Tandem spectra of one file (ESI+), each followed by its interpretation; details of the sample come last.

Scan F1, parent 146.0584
53.0375 (162) [C4H5+]
55.9326 (115)
60.9867 (156)
62.9790 (93)
65.0382 (1000) [C5H5+]
65.0656 (95)
65.0714 (96)
90.9005 (154)
91.0560 (202)
105.0327 (164) [C7H5O+]
117.0549 (237)
118.0635 (385) [C8H8N+]
118.0968 (27)
119.1392 (71)
128.0474 (809) [C9H6N+]
128.0985 (21)
128.1466 (57)
128.1549 (52)
129.0504 (147)
130.0249 (105)
146.0598 (471) [precursor]
ID: The ion is C9H8NO+. Estimated probability 1.00. Observed at 4.2 min.

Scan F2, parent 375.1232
164.1026 (27)
231.0806 (121) [C8H16NaO6+]
313.1218 (162) [C13H22NaO7+]
314.1238 (45)
314.8849 (7)
315.1011 (49) [C12H20NaO8+]
315.1287 (27)
315.7789 (21)
357.1117 (92) [C14H22NaO9+]
358.1207 (19)
375.1227 (1000) [precursor]
ID: Ion C14H24NaO10+, likely [M+Na]+ of C14H24O10; structure open. Estimated probability 0.96. Observed at 5.0 min.
Ranked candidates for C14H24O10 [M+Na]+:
CCOC1OC(COC(=O)CC(C)(O)CC(=O)O)C(O)C(O)C1O: 11%
CCOC1OC(CO)C(OC(=O)CC(C)(O)CC(=O)O)C(O)C1O: 3%
something else: 86%

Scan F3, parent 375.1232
143.0142 (21)
187.0163 (43)
231.0813 (118) [C8H16NaO6+]
241.7328 (29)
245.0728 (43)
273.0926 (45) [C10H18NaO7+]
291.0887 (21)
313.1197 (36)
315.1005 (86) [C12H20NaO8+]
316.3644 (5)
329.0789 (22)
357.1134 (66) [C14H22NaO9+]
373.3213 (10)
375.1222 (1000) [precursor]
ID: The ion is C14H24NaO10+. Estimated probability 0.91. Observed at 5.0 min.
Ranked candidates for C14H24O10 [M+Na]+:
CCOC1OC(COC(=O)CC(C)(O)CC(=O)O)C(O)C(O)C1O: 30%
CCOC1OC(CO)C(OC(=O)CC(C)(O)CC(=O)O)C(O)C1O: 5%
something else: 65%

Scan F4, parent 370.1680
55.0539 (113) [C4H7+]
85.0281 (553) [C4H5O2+]
85.0669 (39)
87.0228 (55)
97.0267 (226) [C5H5O2+]
97.0622 (112)
99.0373 (151)
103.0381 (1000) [C4H7O3+]
103.0804 (65)
109.0221 (36)
110.0290 (60)
127.0375 (600) [C6H7O3+]
127.0850 (36)
128.0413 (123)
145.0476 (667) [C6H9O4+]
145.1004 (31)
163.0580 (97) [C6H11O5+]
169.0483 (115) [C8H9O4+]
174.8098 (25)
185.0743 (124)
187.0560 (290)
187.1901 (29)
205.0645 (113)
271.0799 (46) [C12H15O7+]
283.0652 (55) [C9H15O10+]
321.7281 (21)
325.8438 (109)
331.0660 (207)
ID: Ion C14H28NO10+, likely [M+NH4]+ of C14H24O10; structure open. Estimated probability 0.94. Observed at 5.1 min.
Ranked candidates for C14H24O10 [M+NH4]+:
CCOC1OC(COC(=O)CC(C)(O)CC(=O)O)C(O)C(O)C1O: 23%
CCOC1OC(CO)C(OC(=O)CC(C)(O)CC(=O)O)C(O)C1O: 7%
something else: 70%

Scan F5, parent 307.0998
55.0162 (289)
69.0320 (151) [C4H5O+]
71.0469 (142)
81.0328 (595) [C5H5O+]
85.0277 (484) [C4H5O2+]
85.0672 (31)
86.0289 (164)
97.0270 (317) [C5H5O2+]
99.0421 (234)
100.0262 (101)
103.0371 (1000) [C4H7O3+]
103.0813 (43)
109.0269 (715) [C6H5O2+]
109.0994 (153) [C8H13+]
127.0371 (771) [C6H7O3+]
127.1018 (28)
127.1681 (33)
129.0765 (34)
142.0407 (147) [C10H6O+•]
150.1375 (35)
156.9729 (129)
175.0303 (146)
228.8579 (43)
247.7184 (42)
250.8030 (51)
250.8882 (136)
280.2251 (33)
288.9733 (60)
ID: The ion is C12H19O9+. Estimated probability 1.00. Observed at 5.1 min.
Ranked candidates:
CC(O)(CC(=O)O)CC(=O)OCC1OC(O)C(O)C(O)C1O as [M+H-H2O]+: 30%
OCC1=CC(O)C(O)C(OC2C(CO)OC(O)C(O)C2O)O1 as [M+H-H2O]+: 4%
CC(=O)OCC1OC(OC2COC(=O)C2)C(O)C(O)C1O as [M+H]+ (in silico): 4%
something else: 62%

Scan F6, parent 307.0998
55.0166 (165) [C3H3O+]
59.0469 (178)
69.0331 (324) [C4H5O+]
71.0480 (167) [C4H7O+]
81.0702 (164) [C6H9+]
85.0276 (1000) [C4H5O2+]
85.0747 (129)
86.0307 (160)
93.0344 (188)
97.0270 (655) [C5H5O2+]
98.0297 (320)
99.0393 (110)
103.0390 (710) [C4H7O3+]
109.0278 (342) [C6H5O2+]
110.0295 (167)
111.0777 (162)
111.1154 (74) [C8H15+]
127.0381 (874) [C6H7O3+]
128.0418 (161)
145.0472 (318) [C6H9O4+]
149.0200 (160)
204.8551 (164)
214.8705 (159)
215.0290 (159)
228.0598 (71)
228.9337 (159)
233.0331 (169)
249.8691 (146)
ID: The ion is C12H19O9+. Estimated probability 0.91. Observed at 5.8 min.

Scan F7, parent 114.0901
53.0392 (101)
53.0567 (25)
54.9452 (92)
55.0174 (269) [C3H3O+]
55.0545 (1000) [C4H7+]
55.0864 (53)
56.9634 (102)
67.0405 (100)
68.0261 (101)
69.0686 (499) [C5H9+]
69.1033 (21)
71.0484 (180) [C4H7O+]
72.0421 (103)
72.9349 (106)
77.0385 (201)
77.0620 (27)
79.0538 (510) [C6H7+]
79.0906 (33)
80.0561 (68)
96.0813 (560)
96.1231 (36)
97.0640 (207) [C6H9O+]
114.0895 (733) [precursor]
ID: The ion is C6H12NO+. Estimated probability 1.00. Observed at 5.8 min.

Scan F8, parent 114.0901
53.0374 (320) [C4H5+]
55.0168 (332) [C3H3O+]
55.0544 (679) [C4H7+]
55.0856 (51)
56.0215 (104)
62.0215 (102)
67.0526 (164)
68.0482 (239) [C4H6N+]
69.0697 (1000) [C5H9+]
69.1031 (69)
70.0708 (31)
71.0847 (115) [C5H11+]
72.0809 (205) [C4H10N+]
72.9365 (203)
77.0384 (103)
79.0527 (577) [C6H7+]
79.0918 (33)
80.0572 (102)
85.0642 (105) [C5H9O+]
96.0800 (346) [C6H10N+]
97.0647 (107) [C6H9O+]
114.0908 (928) [precursor]
ID: The ion is C6H12NO+. Estimated probability 1.00. Observed at 5.9 min.

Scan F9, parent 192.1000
53.0361 (70)
56.9629 (99)
65.0377 (89) [C5H5+]
71.9074 (37)
72.0366 (33)
77.0387 (156) [C6H5+]
78.9981 (92)
79.0533 (94) [C6H7+]
84.9594 (97)
89.0345 (73)
91.0527 (98) [C7H7+]
103.0554 (90)
109.0273 (89) [C6H5O2+]
117.0533 (35)
121.0266 (158) [C7H5O2+]
133.0504 (145) [C8H7NO+•]
134.0564 (176)
134.8909 (89)
147.0654 (53)
148.0741 (1000) [C9H10NO+]
148.1258 (46)
149.0817 (323) [C9H11NO+•]
150.0846 (94)
151.1363 (25)
158.8788 (92)
176.0702 (89) [C10H10NO2+]
177.0771 (106) [C10H11NO2+•]
ID: The ion is C11H14NO2+. Estimated probability 0.92. Observed at 6.0 min.

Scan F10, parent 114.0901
52.9773 (46)
55.0173 (305) [C3H3O+]
55.0544 (1000) [C4H7+]
60.9844 (72)
67.9972 (60)
68.0221 (29)
69.0474 (71)
69.0689 (598) [C5H9+]
71.0497 (102)
71.0844 (174) [C5H11+]
77.0362 (199)
79.0540 (322) [C6H7+]
79.0933 (22)
81.0559 (247)
96.0800 (427) [C6H10N+]
96.9452 (101)
114.0897 (938) [precursor]
ID: The ion is C6H12NO+. Estimated probability 1.00. Observed at 6.0 min.

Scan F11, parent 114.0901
53.0376 (203) [C4H5+]
53.0686 (16)
55.0168 (594) [C3H3O+]
55.0532 (624) [C4H7+]
55.0749 (40)
55.0852 (26)
69.0683 (770) [C5H9+]
69.0918 (50)
71.9466 (146)
77.0378 (259)
77.8719 (110)
79.0528 (783) [C6H7+]
79.0913 (32)
86.0950 (194) [C5H12N+]
96.0793 (777) [C6H10N+]
96.1060 (57)
96.1220 (39)
97.0630 (203) [C6H9O+]
98.9803 (199)
114.0906 (1000) [precursor]
ID: The ion is C6H12NO+. Estimated probability 1.00. Observed at 6.1 min.

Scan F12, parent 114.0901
53.0377 (1000) [C4H5+]
53.0786 (34)
55.0178 (708) [C3H3O+]
55.0517 (703)
55.0687 (90)
55.0852 (36)
77.0394 (724)
77.0628 (80)
77.0749 (88)
ID: The ion is C6H12NO+. Estimated probability 1.00. Observed at 6.1 min.

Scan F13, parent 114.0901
55.0151 (208)
55.0538 (1000) [C4H7+]
55.0852 (51)
56.9423 (34)
56.9641 (301)
56.9949 (31)
57.9332 (89)
63.0205 (305)
68.0479 (302) [C4H6N+]
69.0680 (290)
72.9350 (304)
78.9977 (309)
79.0526 (348) [C6H7+]
84.0803 (596) [C5H10N+]
84.1189 (35)
86.0934 (296)
86.1164 (30)
96.0797 (662) [C6H10N+]
96.1228 (31)
98.9814 (287)
114.0928 (292)
ID: The ion is C6H12NO+. Estimated probability 0.99. Observed at 6.6 min.
Ranked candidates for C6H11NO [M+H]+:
Caprolactam, OC1=NCCCCC1: 11%
something else: 89%

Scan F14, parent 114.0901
55.0169 (254) [C3H3O+]
55.0530 (546) [C4H7+]
55.0730 (31)
55.0850 (22)
56.9403 (185)
56.9643 (731)
57.0059 (37)
60.9845 (250)
69.0702 (267) [C5H9+]
72.9346 (240)
79.0529 (909) [C6H7+]
79.0898 (45)
114.0901 (1000) [precursor]
ID: The ion is C6H12NO+. Estimated probability 0.99. Observed at 7.3 min.

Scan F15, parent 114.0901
55.0170 (389) [C3H3O+]
55.0535 (444) [C4H7+]
55.0756 (19)
55.0857 (17)
56.0497 (139) [C3H6N+]
56.0818 (10)
56.9645 (134)
57.9330 (256)
57.9667 (10)
59.0284 (38)
59.9300 (130)
60.9839 (33)
67.0533 (132) [C5H7+]
69.0695 (197) [C5H9+]
70.0670 (128)
70.0888 (16)
72.9362 (269)
72.9611 (11)
72.9722 (12)
72.9864 (11)
74.9356 (128)
77.0383 (129)
78.9951 (130)
79.0531 (354) [C6H7+]
83.9279 (128)
83.9691 (15)
86.9902 (128)
114.0903 (1000) [precursor]
ID: The ion is C6H12NO+. Estimated probability 0.99. Observed at 8.4 min.
Ranked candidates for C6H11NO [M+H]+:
Caprolactam, OC1=NCCCCC1: 11%
something else: 89%

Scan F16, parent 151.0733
51.0220 (137) [C4H3+]
53.0402 (133)
63.0209 (270)
64.0296 (149) [C5H4+•]
65.0379 (1000) [C5H5+]
65.0613 (66)
65.0717 (49)
65.9662 (28)
77.0368 (406)
79.0543 (291) [C6H7+]
80.1038 (71)
89.0389 (244) [C7H5+]
89.0784 (29)
107.0488 (48) [C7H7O+]
118.0381 (132)
ID: The ion is C9H11O2+. Estimated probability 0.94. Observed at 9.7 min.

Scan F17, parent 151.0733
53.0367 (81)
54.0059 (143)
56.9634 (36)
65.0380 (1000) [C5H5+]
65.0605 (63)
65.0715 (61)
77.0380 (461) [C6H5+]
77.0748 (28)
79.0537 (427) [C6H7+]
79.0923 (25)
80.0545 (142)
89.0394 (146)
89.0644 (21)
90.0433 (140)
96.0192 (142) [C5H4O2+•]
145.8713 (36)
ID: The ion is C9H11O2+. Estimated probability 0.94. Observed at 9.8 min.

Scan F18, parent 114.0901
55.0174 (294) [C3H3O+]
55.0538 (348) [C4H7+]
55.0749 (37)
55.0852 (22)
56.9400 (232)
60.9850 (305)
61.0179 (24)
67.0538 (294) [C5H7+]
67.0892 (24)
69.0312 (267)
69.0691 (596) [C5H9+]
69.0937 (34)
70.0653 (331) [C4H8N+]
72.0796 (622) [C4H10N+]
72.9361 (574)
72.9589 (31)
79.0520 (163)
91.0506 (311)
91.0807 (16)
108.9528 (132)
109.1447 (30)
114.0892 (1000) [precursor]
ID: The ion is C6H12NO+. Estimated probability 0.96. Observed at 10.0 min.
Ranked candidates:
beta-Homovaline, CC(C)C(N)CC(=O)O as [M+H-H2O]+: 14%
Caprolactam, OC1=NCCCCC1 as [M+H]+: 6%
something else: 80%

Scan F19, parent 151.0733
51.0232 (172) [C4H3+]
51.0524 (23)
55.0190 (328)
55.9327 (173)
57.9346 (181)
65.0129 (172)
65.0379 (1000) [C5H5+]
65.0717 (51)
77.0382 (348) [C6H5+]
77.0631 (21)
77.0876 (21)
79.0535 (689) [C6H7+]
79.0909 (48)
80.0562 (174)
81.0691 (177) [C6H9+]
91.0521 (323)
91.0791 (22)
91.1256 (23)
105.0726 (173)
105.1122 (21)
120.8994 (121)
ID: The ion is C9H11O2+. Estimated probability 0.94. Observed at 10.1 min.

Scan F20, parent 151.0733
51.0232 (238) [C4H3+]
55.0535 (246) [C4H7+]
56.9641 (357)
57.0081 (21)
60.9842 (208)
65.0371 (1000) [C5H5+]
65.0743 (32)
66.0411 (243)
68.0649 (259)
77.0400 (245)
79.0533 (474) [C6H7+]
91.0545 (482) [C7H7+]
91.0927 (32)
109.0282 (236) [C6H5O2+]
136.1087 (191)
ID: The ion is C9H11O2+. Estimated probability 0.94. Observed at 10.2 min.

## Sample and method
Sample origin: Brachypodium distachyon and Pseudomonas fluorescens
Acquired on: 6520 Quadrupole Time-of-Flight LC/MS
Preparation in this study: Nutrient solution centrifuged, 1.6 mL dried and redissolved in 100 uL water; 20 uL injected on C18 (Hypersil Gold AQ) column, water/acetonitrile formic acid gradient, Agilent 6520 qTOF, positive mode, m/z 100-1500.
Strain: Bd21 and SBW25
Material: plant growth solution
Title: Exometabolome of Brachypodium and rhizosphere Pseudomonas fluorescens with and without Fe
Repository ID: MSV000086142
